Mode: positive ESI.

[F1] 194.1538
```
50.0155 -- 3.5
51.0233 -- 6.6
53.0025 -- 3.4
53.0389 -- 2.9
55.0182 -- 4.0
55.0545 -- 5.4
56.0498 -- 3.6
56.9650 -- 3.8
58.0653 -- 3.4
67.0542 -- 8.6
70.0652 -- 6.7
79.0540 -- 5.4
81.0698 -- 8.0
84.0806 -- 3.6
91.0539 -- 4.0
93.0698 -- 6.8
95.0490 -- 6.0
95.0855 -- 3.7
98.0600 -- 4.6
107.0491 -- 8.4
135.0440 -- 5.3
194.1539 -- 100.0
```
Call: Ion formula probably C12H20NO+. RT 6.5 min.
Peaks:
  194.1539 precursor
  107.0491 C7H7O+ (loss of C5H13N)
  98.0600 C5H8NO+ (loss of C7H12)
  95.0855 C7H11+ (loss of C5H9NO)
  95.0490 C6H7O+ (loss of C6H13N)
  93.0698 C7H9+ (loss of C5H11NO)
  91.0539 C7H7+ (loss of C5H13NO)
  84.0806 C5H10N+ (loss of C7H10O)
  81.0698 C6H9+ (loss of C6H11NO)
  79.0540 C6H7+ (loss of C6H13NO)
  70.0652 C4H8N+ (loss of C8H12O)
  67.0542 C5H7+ (loss of C7H13NO)
  58.0653 C3H8N+ (loss of C9H12O)
  56.0498 C3H6N+ (loss of C9H14O)
  55.0545 C4H7+ (loss of C8H13NO)
  55.0182 C3H3O+ (loss of C9H17N)
  53.0389 C4H5+ (loss of C8H15NO)
  53.0025 C3HO+ (loss of C9H19N)
  51.0233 C4H3+ (loss of C8H17NO)
  50.0155 C4H2+•

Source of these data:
Source: Homo sapiens
Instrument: Q Exactive
Material: plasma
Clinical group: first episode psychosis
Project: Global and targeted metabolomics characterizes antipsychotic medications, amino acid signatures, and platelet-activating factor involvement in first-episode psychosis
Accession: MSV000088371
